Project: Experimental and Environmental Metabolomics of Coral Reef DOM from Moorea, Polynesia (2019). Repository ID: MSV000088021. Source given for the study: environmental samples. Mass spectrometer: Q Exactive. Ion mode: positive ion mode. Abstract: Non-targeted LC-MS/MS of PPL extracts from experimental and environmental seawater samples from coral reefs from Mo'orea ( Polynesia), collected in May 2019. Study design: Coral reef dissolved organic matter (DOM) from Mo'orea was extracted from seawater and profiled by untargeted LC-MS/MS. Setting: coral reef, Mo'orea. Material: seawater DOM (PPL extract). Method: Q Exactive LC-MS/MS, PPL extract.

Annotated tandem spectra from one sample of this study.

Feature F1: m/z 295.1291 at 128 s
{83.0494 0.03 (C5H7O+) / 95.0491 0.04 (C6H7O+) / 109.0649 0.03 (C7H9O+ loss of C7H10N2O4) / 111.0443 0.03 (C6H7O2+ loss of C8H12N2O3) / 113.0598 0.04 (C6H9O2+ loss of C8H10N2O3) / 124.0758 0.04 (C7H10NO+ loss of C7H9NO4) / 138.0916 0.07 (C8H12NO+ loss of C6H7NO4) / 231.1166 0.05 / 232.0969 0.04 (C13H14NO3+ loss of CH5NO2) / 233.1297 0.07 (C13H17N2O2+ loss of CH2O3) / 235.1108 0.05 / 249.1239 0.11 (C13H17N2O3+ loss of CH2O2) / 250.1068 0.04 (C13H16NO4+ loss of CH3NO) / 251.1388 0.04 (C13H19N2O3+ loss of CO2) / 259.1080 0.06 (C14H15N2O3+ loss of 2 H2O) / 260.0920 0.04 (C14H14NO4+ loss of H2O + NH3) / 263.1035 0.03 (C13H15N2O4+ loss of CH4O) / 277.0823 0.04 / 277.1189 0.37 (C14H17N2O4+ loss of H2O) / 277.1546 0.11 / 278.1035 0.10 (C14H16NO5+ loss of NH3) / 295.1303 1.00 (C14H19N2O5+ precursor)}
What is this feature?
Ion formula C14H19N2O5+; adduct and structure open.

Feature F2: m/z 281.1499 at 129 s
{122.0714 0.03 / 123.0792 0.08 / 124.0758 0.01 (C7H10NO+ loss of C7H11NO3) / 136.0622 0.01 / 136.0757 0.02 (C8H10NO+ loss of C6H11NO3) / 147.0918 0.02 (C9H11N2+ loss of C5H10O4) / 162.0417 0.01 / 165.0785 0.01 / 182.0809 0.01 (C9H12NO3+ loss of C5H9NO) / 207.1144 0.01 / 219.1488 0.01 (C13H19N2O+ loss of CH2O3) / 221.1298 0.01 / 235.1110 0.02 / 235.1456 0.02 / 237.1227 0.01 (C12H17N2O3+ loss of C2H4O) / 245.1289 0.19 (C14H17N2O2+ loss of 2 H2O) / 249.1243 0.01 (C13H17N2O3+ loss of CH4O) / 263.1046 0.04 / 263.1398 0.22 (C14H19N2O3+ loss of H2O) / 264.0875 0.02 / 264.1242 0.04 (C14H18NO4+ loss of NH3) / 281.1509 1.00 (C14H21N2O4+ precursor)}
What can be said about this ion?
Ion formula C14H21N2O4+; adduct and structure open.

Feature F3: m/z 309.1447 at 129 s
{105.0700 0.03 (C8H9+) / 110.0605 0.03 (C6H8NO+ loss of C9H13NO4) / 111.0442 0.02 (C6H7O2+ loss of C9H14N2O3) / 124.0758 0.04 (C7H10NO+ loss of C8H11NO4) / 124.1123 0.05 (C8H14N+ loss of C7H7NO5) / 140.0708 0.03 (C7H10NO2+ loss of C8H11NO3) / 245.1320 0.03 / 246.0763 0.03 (C13H12NO4+ loss of C2H9NO) / 246.1130 0.04 (C14H16NO3+ loss of CH5NO2) / 247.1097 0.03 / 247.1445 0.04 (C14H19N2O2+ loss of CH2O3) / 249.1246 0.03 (C13H17N2O3+ loss of C2H4O2) / 263.1031 0.05 (C13H15N2O4+ loss of C2H6O) / 263.1394 0.05 (C14H19N2O3+ loss of CH2O2) / 265.1533 0.03 / 273.1229 0.05 (C15H17N2O3+ loss of 2 H2O) / 291.0985 0.16 / 291.1343 0.29 (C15H19N2O4+ loss of H2O) / 291.1701 0.04 / 292.0818 0.05 / 292.1201 0.06 / 309.1461 1.00 (C15H21N2O5+ precursor)}
Which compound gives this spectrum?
Ion formula C15H21N2O5+; adduct and structure open.

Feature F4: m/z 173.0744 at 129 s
{81.0337 0.01 / 85.0649 0.01 / 95.0492 0.01 / 97.0285 0.01 / 99.0441 0.01 / 111.0442 0.01 / 113.0598 0.02 / 117.0118 0.17 (C3H5N2OS+ loss of C4H8) / 145.0431 0.62 (C5H9N2OS+ loss of C2H4) / 173.0745 1.00 (C7H13N2OS+ precursor)}
Best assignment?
Ion C7H13N2OS+, likely [M+H]+ of C7H12N2OS; structure open.

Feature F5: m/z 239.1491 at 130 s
{87.0442 0.02 / 89.0598 1.00 (C4H9O2+ loss of C6H14O4) / 107.0704 0.02 / 133.0860 0.44 (C6H13O3+ loss of C4H10O3) / 151.0967 0.03 / 177.1124 0.04 (C8H17O4+ loss of C2H6O2) / 195.1236 0.02 / 221.0979 0.01 / 221.1304 0.01 / 239.1461 0.11}
Which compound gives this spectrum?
Ion formula C10H23O6+; adduct and structure open.

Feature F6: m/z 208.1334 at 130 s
{79.0544 0.01 (C6H7+ loss of C6H11NO2) / 87.0442 0.01 / 99.0442 0.01 / 103.0543 0.12 (C8H7+ loss of C4H11NO2) / 107.0492 0.09 (C7H7O+ loss of C5H11NO) / 127.0392 0.01 / 131.0493 0.28 (C9H7O+ loss of C3H11NO) / 149.0598 0.08 (C9H9O2+ loss of C3H9N) / 162.0911 0.01 (C10H12NO+ loss of C2H6O) / 162.1276 0.01 / 164.0706 0.02 (C9H10NO2+ loss of C3H8) / 176.1068 0.01 / 180.1016 0.01 / 190.0860 0.03 / 190.1226 0.03 (C12H16NO+ loss of H2O) / 208.1335 1.00 (C12H18NO2+ precursor)}
Best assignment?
Ion formula C12H18NO2+; adduct and structure open.

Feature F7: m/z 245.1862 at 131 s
{83.0493 0.01 / 83.0858 0.04 (C6H11+ loss of C6H14N2O3) / 96.0808 0.01 / 99.0442 0.01 / 100.1122 0.84 (C6H14N+ loss of C6H11NO3) / 101.0598 0.02 / 110.0602 0.01 / 111.0441 0.02 / 114.0915 0.10 (C6H12NO+ loss of C6H13NO2) / 117.1387 0.06 (C6H17N2+ loss of C6H8O3) / 128.0709 0.01 / 129.0548 0.01 / 132.1021 0.03 / 139.0868 0.01 / 142.0501 0.01 / 182.1543 0.01 / 209.1651 0.19 (C12H21N2O+ loss of 2 H2O) / 210.1492 0.04 (C12H20NO2+ loss of H2O + NH3) / 217.1356 0.01 / 227.1756 0.11 (C12H23N2O2+ loss of H2O) / 228.1597 0.10 (C12H22NO3+ loss of NH3) / 245.1863 1.00 (C12H25N2O3+ precursor)}
What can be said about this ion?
Ion C12H25N2O3+, likely [M+H]+ of C12H24N2O3; structure open.
Chance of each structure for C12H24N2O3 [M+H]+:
- 6-(6-aminohexylamino)-6-oxohexanoic acid, NCCCCCCNC(=O)CCCCC(=O)O (in silico): 9%
- N-(6-aminohexanoyl)-6-aminohexanoic acid, NCCCCCC(=O)NCCCCCC(=O)O: 4%
- none of these: 87%

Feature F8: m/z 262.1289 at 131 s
{97.0649 0.12 (C6H9O+ loss of C5H11NO5) / 98.0603 0.13 (C5H8NO+ loss of C6H12O5) / 99.0442 0.11 (C5H7O2+ loss of C6H13NO4) / 102.0552 0.12 (C4H8NO2+ loss of C7H12O4) / 111.0443 0.11 (C6H7O2+ loss of C5H13NO4) / 114.0551 0.11 (C5H8NO2+ loss of C6H12O4) / 125.0600 0.14 (C7H9O2+ loss of C4H11NO4) / 126.0551 1.00 (C6H8NO2+ loss of C5H12O4) / 126.0914 0.32 (C7H12NO+ loss of C4H8O5) / 142.0501 0.32 (C6H8NO3+ loss of C5H12O3) / 150.0552 0.13 (C8H8NO2+ loss of C3H12O4) / 152.0709 0.27 (C8H10NO2+ loss of C3H10O4) / 153.0550 0.14 (C8H9O3+ loss of C3H11NO3) / 167.0703 0.11 (C9H11O3+ loss of C2H9NO3) / 168.0657 0.50 (C8H10NO3+ loss of C3H10O3) / 170.0814 0.15 (C8H12NO3+ loss of C3H8O3) / 181.0861 0.15 (C10H13O3+ loss of CH7NO3) / 184.0970 0.13 (C9H14NO3+ loss of C2H6O3) / 209.0812 0.12 (C11H13O4+ loss of 2 H2O + NH3) / 220.1178 0.35 (C9H18NO5+ loss of C2H2O) / 227.0918 0.22 (C11H15O5+ loss of H2O + NH3) / 244.1357 0.32}
Annotation?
Ion formula C11H20NO6+; adduct and structure open.

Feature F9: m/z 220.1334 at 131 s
{83.0494 0.01 (C5H7O+ loss of C8H11NO) / 86.0602 0.04 (C4H8NO+ loss of C9H10O) / 97.0648 0.01 (C6H9O+ loss of C7H9NO) / 110.0600 0.01 (C6H8NO+ loss of C7H10O) / 111.0442 0.01 (C6H7O2+ loss of C7H11N) / 113.0599 0.01 (C6H9O2+ loss of C7H9N) / 114.0551 0.03 (C5H8NO2+ loss of C8H10) / 125.0598 0.01 (C7H9O2+ loss of C6H9N) / 128.0707 0.01 (C6H10NO2+ loss of C7H8) / 146.0960 0.01 (C10H12N+ loss of C3H6O2) / 160.0758 0.01 (C10H10NO+ loss of C3H8O) / 160.1123 0.01 (C11H14N+ loss of C2H4O2) / 167.0704 0.01 / 170.0813 0.01 / 174.0914 0.01 (C11H12NO+ loss of C2H6O) / 174.1279 0.02 (C12H16N+ loss of CH2O2) / 175.0865 0.01 / 185.0811 0.01 / 192.1001 0.01 / 202.0865 0.03 / 202.1228 0.04 (C13H16NO+ loss of H2O) / 220.1335 1.00 (C13H18NO2+ precursor)}
What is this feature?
Ion formula C13H18NO2+; adduct and structure open.

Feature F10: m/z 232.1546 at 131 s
{84.0446 0.06 (C4H6NO+ loss of C7H16O3) / 85.0286 1.00 (C4H5O2+ loss of C7H17NO2) / 95.0492 0.03 / 96.0445 0.03 / 98.0602 0.10 (C5H8NO+ loss of C6H14O3) / 99.0443 0.03 / 108.0445 0.03 / 111.0442 0.05 (C6H7O2+ loss of C5H15NO2) / 112.0758 0.05 (C6H10NO+ loss of C5H12O3) / 126.0551 0.09 (C6H8NO2+ loss of C5H14O2) / 138.0551 0.07 / 140.0707 0.23 / 144.1018 0.03 / 152.0705 0.03 / 155.0704 0.06 (C8H11O3+ loss of C3H11NO) / 172.0970 0.03 / 173.0811 0.18 (C8H13O4+ loss of C3H9N) / 182.0813 0.05 / 197.0810 0.03 / 214.1071 0.03 / 215.0922 0.03 / 232.1539 0.28 (C11H22NO4+ precursor)}
Annotation?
Level 3: CAR 4:0 | C11H21NO4 | [M+H]+.

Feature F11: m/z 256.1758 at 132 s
{87.0442 0.01 / 89.0598 1.00 (C4H9O2+ (piece *CCOCCO)) / 107.0704 0.02 / 133.0860 0.72 (C6H13O3+ (piece *CCOCCOCCO)) / 151.0966 0.07 (C6H15O4+ (piece *OCCOCCOCCO)) / 177.1123 0.10 (C8H17O4+ (piece *CCOCCOCCOCCO)) / 195.1229 0.05 (C8H19O5+ (piece *OCCOCCOCCOCCO)) / 196.1333 0.02 / 238.0352 0.01 / 238.1062 0.01 / 238.1430 0.01 / 239.1492 0.79 (C10H23O6+ loss of NH3)}
What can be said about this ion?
C10H22O6, seen as [M+NH4]+; assigned to pentaethylene glycol, OCCOCCOCCOCCOCCO.
Chance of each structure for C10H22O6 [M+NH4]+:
- pentaethylene glycol, OCCOCCOCCOCCOCCO: 91%
- none of these: 9%

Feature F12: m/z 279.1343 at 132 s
{85.0286 0.02 (C4H5O2+ loss of C10H14N2O2) / 87.0443 0.02 (C4H7O2+ loss of C10H12N2O2) / 95.0493 0.02 (C6H7O+ loss of C8H12N2O3) / 97.0285 0.02 (C5H5O2+ loss of C9H14N2O2) / 116.0710 0.02 (C5H10NO2+ loss of C9H9NO2) / 127.0392 0.02 (C6H7O3+ loss of C8H12N2O) / 136.0758 0.03 (C8H10NO+ loss of C6H9NO3) / 147.0917 0.05 (C9H11N2+ loss of C5H8O4) / 149.0235 0.03 (C8H5O3+ loss of C6H14N2O) / 215.1179 0.02 (C13H15N2O+ loss of CH2O2 + H2O) / 216.1030 0.02 (C13H14NO2+ loss of CH5NO2) / 217.1338 0.02 (C13H17N2O+ loss of CH2O3) / 219.1157 0.02 / 233.1310 0.04 / 235.1436 0.03 (C13H19N2O2+ loss of CO2) / 243.1149 0.02 / 247.1084 0.02 (C13H15N2O3+ loss of CH4O) / 261.0891 0.03 / 261.1241 0.18 (C14H17N2O3+ loss of H2O) / 261.1632 0.02 / 262.1079 0.03 (C14H16NO4+ loss of NH3) / 279.1358 1.00 (C14H19N2O4+ precursor)}
What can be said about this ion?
Ion formula C14H19N2O4+; adduct and structure open.

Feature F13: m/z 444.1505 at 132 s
{85.0287 0.20 (C4H5O2+) / 111.0442 0.23 (C6H7O2+) / 127.0391 0.21 (C6H7O3+) / 255.1021 0.23 (C16H15O3+ loss of C3H11NO8) / 271.0968 0.22 (C16H15O4+ loss of C3H11NO7) / 273.1126 0.21 (C16H17O4+ loss of C3H9NO7) / 299.0919 0.34 (C17H15O5+ loss of C2H11NO6) / 301.1079 0.23 (C17H17O5+ loss of C2H9NO6) / 317.1026 0.36 (C17H17O6+ loss of C2H9NO5) / 327.0864 0.28 (C18H15O6+ loss of CH11NO5) / 327.1232 0.20 / 335.1134 0.23 (C17H19O7+ loss of C2H7NO4) / 345.0971 0.63 (C18H17O7+ loss of CH9NO4) / 345.1348 0.22 / 363.1087 0.79 (C18H19O8+ loss of CH7NO3) / 373.0922 0.39 (C19H17O8+ loss of H9NO3) / 373.1304 0.24 / 381.1198 0.40 / 391.1030 0.85 (C19H19O9+ loss of 2 H2O + NH3) / 391.1415 0.29 / 409.1131 1.00 (C19H21O10+ loss of H2O + NH3) / 427.1248 0.50 (C19H23O11+ loss of NH3)}
What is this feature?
Ion C19H26NO11+, likely [M+NH4]+ of C19H22O11; structure open.

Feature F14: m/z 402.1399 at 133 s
{85.0286 0.22 (C4H5O2+) / 97.0286 0.22 (C5H5O2+) / 99.0442 0.23 (C5H7O2+) / 111.0442 0.22 (C6H7O2+) / 127.0392 0.25 (C6H7O3+) / 141.0548 0.29 (C7H9O3+) / 257.0813 0.22 (C15H13O4+ loss of C2H11NO6) / 275.0922 0.28 (C15H15O5+ loss of C2H9NO5) / 285.1129 0.21 / 293.1028 0.22 (C15H17O6+ loss of C2H7NO4) / 303.0869 0.40 (C16H15O6+ loss of CH9NO4) / 303.1231 0.30 / 321.0977 0.65 (C16H17O7+ loss of CH7NO3) / 321.1340 0.22 / 331.0815 0.26 (C17H15O7+ loss of H9NO3) / 331.1184 0.28 / 339.1083 0.44 (C16H19O8+ loss of CH5NO2) / 349.0925 0.63 (C17H17O8+ loss of 2 H2O + NH3) / 349.1294 0.45 / 367.1033 1.00 (C17H19O9+ loss of H2O + NH3) / 367.1404 0.36 / 385.1109 0.53}
Best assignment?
Ion C17H24NO10+, likely [M+NH4]+ of C17H20O10; structure open.

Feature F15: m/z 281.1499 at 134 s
{123.0796 0.01 (C8H11O+ loss of C6H10N2O3) / 124.0759 0.02 (C7H10NO+ loss of C7H11NO3) / 136.0629 0.01 / 136.0766 0.01 (C8H10NO+ loss of C6H11NO3) / 147.0915 0.02 (C9H11N2+ loss of C5H10O4) / 162.0416 0.01 / 176.1069 0.01 / 218.0822 0.01 / 218.1175 0.01 / 219.1160 0.01 / 219.1503 0.01 / 221.1294 0.01 (C12H17N2O2+ loss of C2H4O2) / 235.1085 0.02 (C12H15N2O3+ loss of C2H6O) / 235.1448 0.02 (C13H19N2O2+ loss of CH2O2) / 236.0920 0.01 / 245.1290 0.20 (C14H17N2O2+ loss of 2 H2O) / 249.1234 0.01 / 263.1054 0.03 / 263.1392 0.22 (C14H19N2O3+ loss of H2O) / 264.0869 0.01 / 264.1244 0.02 / 281.1502 1.00 (C14H21N2O4+ precursor)}
What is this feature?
Ion formula C14H21N2O4+; adduct and structure open.
Chance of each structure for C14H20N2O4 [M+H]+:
- NCCCC(NC(Cc1ccccc1)C(=O)O)C(=O)O: 16%
- 2,5-bis(propylamino)terephthalic acid, CCCNc1cc(C(=O)O)c(NCCC)cc1C(=O)O: 9%
- none of these: 75%

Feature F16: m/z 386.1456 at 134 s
{83.0494 0.35 (C5H7O+) / 85.0286 0.68 (C4H5O2+) / 87.0442 0.61 (C4H7O2+) / 97.0285 0.47 (C5H5O2+) / 99.0442 0.54 (C5H7O2+) / 101.0598 0.32 (C5H9O2+) / 111.0442 0.54 (C6H7O2+) / 127.0391 0.38 (C6H7O3+) / 141.0549 0.29 (C7H9O3+) / 143.0706 0.28 (C7H11O3+) / 155.0341 0.34 (C7H7O4+) / 159.0655 0.27 (C7H11O4+) / 259.0973 0.27 (C15H15O4+ loss of C2H9NO5) / 287.0918 0.33 (C16H15O5+ loss of CH9NO4) / 287.1281 0.24 / 305.1028 0.55 (C16H17O6+ loss of CH7NO3) / 323.1144 0.33 / 333.0975 0.63 (C17H17O7+ loss of 2 H2O + NH3) / 333.1346 0.30 / 351.1090 1.00 (C17H19O8+ loss of H2O + NH3) / 351.1453 0.25 / 369.1215 0.73}
What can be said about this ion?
Ion C17H24NO9+, likely [M+NH4]+ of C17H20O9; structure open.

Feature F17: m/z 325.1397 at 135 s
{81.0338 0.17 (C5H5O+) / 124.0760 0.05 (C7H10NO+) / 163.0425 0.10 / 218.1181 0.04 (C13H16NO2+ loss of C2H5NO4) / 246.1134 0.04 (C14H16NO3+ loss of CH5NO3) / 247.1072 0.04 (C13H15N2O3+ loss of C2H6O3) / 261.1229 0.08 (C14H17N2O3+ loss of CH2O2 + H2O) / 262.1077 0.08 (C14H16NO4+ loss of CH5NO2) / 263.1401 0.05 (C14H19N2O3+ loss of CH2O3) / 265.1187 0.05 (C13H17N2O4+ loss of C2H4O2) / 275.1029 0.05 (C14H15N2O4+ loss of CH6O2) / 279.1343 0.13 (C14H19N2O4+ loss of CH2O2) / 280.1185 0.05 (C14H18NO5+ loss of CH3NO) / 289.1176 0.11 (C15H17N2O4+ loss of 2 H2O) / 290.1033 0.06 (C15H16NO5+ loss of H2O + NH3) / 293.1135 0.05 (C14H17N2O5+ loss of CH4O) / 293.1598 0.08 / 307.0931 0.07 / 307.1291 0.43 (C15H19N2O5+ loss of H2O) / 307.1663 0.06 / 308.1112 0.13 / 325.1407 1.00 (C15H21N2O6+ precursor)}
What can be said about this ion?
Ion formula C15H21N2O6+; adduct and structure open.

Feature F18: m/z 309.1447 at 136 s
{124.0761 0.04 (C7H10NO+ loss of C8H11NO4) / 124.1122 0.05 (C8H14N+ loss of C7H7NO5) / 245.1279 0.03 (C14H17N2O2+ loss of CH2O2 + H2O) / 246.0766 0.03 (C13H12NO4+ loss of C2H9NO) / 246.1129 0.04 (C14H16NO3+ loss of CH5NO2) / 247.1451 0.04 (C14H19N2O2+ loss of CH2O3) / 249.1258 0.03 / 263.1031 0.05 (C13H15N2O4+ loss of C2H6O) / 263.1392 0.05 (C14H19N2O3+ loss of CH2O2) / 264.0875 0.03 (C13H14NO5+ loss of C2H7N) / 264.1193 0.03 / 265.1537 0.03 / 273.1233 0.06 (C15H17N2O3+ loss of 2 H2O) / 274.0717 0.03 / 274.1079 0.03 (C15H16NO4+ loss of H2O + NH3) / 277.1188 0.03 (C14H17N2O4+ loss of CH4O) / 291.0985 0.18 / 291.1345 0.30 (C15H19N2O4+ loss of H2O) / 291.1698 0.03 / 292.0825 0.05 / 292.1203 0.07 / 309.1464 1.00 (C15H21N2O5+ precursor)}
What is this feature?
Ion formula C15H21N2O5+; adduct and structure open.

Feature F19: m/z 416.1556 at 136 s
{85.0286 0.28 (C4H5O2+) / 97.0286 0.41 (C5H5O2+) / 99.0442 0.41 (C5H7O2+) / 111.0442 0.43 (C6H7O2+) / 127.0392 0.46 (C6H7O3+) / 141.0548 0.52 (C7H9O3+) / 159.0656 0.44 (C7H11O4+) / 173.0811 0.34 (C8H13O4+) / 191.0916 0.30 (C8H15O5+) / 271.0970 0.29 (C16H15O4+ loss of C2H11NO6) / 289.1076 0.31 (C16H17O5+ loss of C2H9NO5) / 317.1024 0.55 (C17H17O6+ loss of CH9NO4) / 335.0767 0.30 (C16H15O8+ loss of C2H11NO2) / 335.1134 0.59 (C17H19O7+ loss of CH7NO3) / 345.0977 0.37 (C18H17O7+ loss of H9NO3) / 353.0873 0.27 (C16H17O9+ loss of C2H9NO) / 353.1249 0.26 / 363.1084 0.81 (C18H19O8+ loss of 2 H2O + NH3) / 381.0809 0.28 / 381.1191 1.00 (C18H21O9+ loss of H2O + NH3) / 399.1331 0.41 / 416.1602 0.27 (C18H26NO10+ precursor)}
Best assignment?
Ion C18H26NO10+, likely [M+NH4]+ of C18H22O10; structure open.

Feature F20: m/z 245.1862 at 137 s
{83.0493 0.01 / 83.0857 0.04 (C6H11+ loss of C6H14N2O3) / 96.0808 0.01 / 97.0649 0.01 / 100.0758 0.01 / 100.1122 0.82 (C6H14N+ loss of C6H11NO3) / 101.0598 0.02 / 111.0441 0.02 / 114.0915 0.13 (C6H12NO+ loss of C6H13NO2) / 117.1387 0.06 (C6H17N2+ loss of C6H8O3) / 129.0550 0.01 / 132.1021 0.04 (C6H14NO2+ loss of C6H11NO) / 139.0866 0.01 / 182.1541 0.01 / 209.1651 0.19 (C12H21N2O+ loss of 2 H2O) / 210.1490 0.04 (C12H20NO2+ loss of H2O + NH3) / 227.1757 0.12 (C12H23N2O2+ loss of H2O) / 228.1597 0.13 (C12H22NO3+ loss of NH3) / 245.1864 1.00 (C12H25N2O3+ precursor)}
What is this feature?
Ion C12H25N2O3+, likely [M+H]+ of C12H24N2O3; structure open.
Chance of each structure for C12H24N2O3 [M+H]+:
- 6-(6-aminohexylamino)-6-oxohexanoic acid, NCCCCCCNC(=O)CCCCC(=O)O (in silico): 9%
- N-(6-aminohexanoyl)-6-aminohexanoic acid, NCCCCCC(=O)NCCCCCC(=O)O: 4%
- none of these: 87%
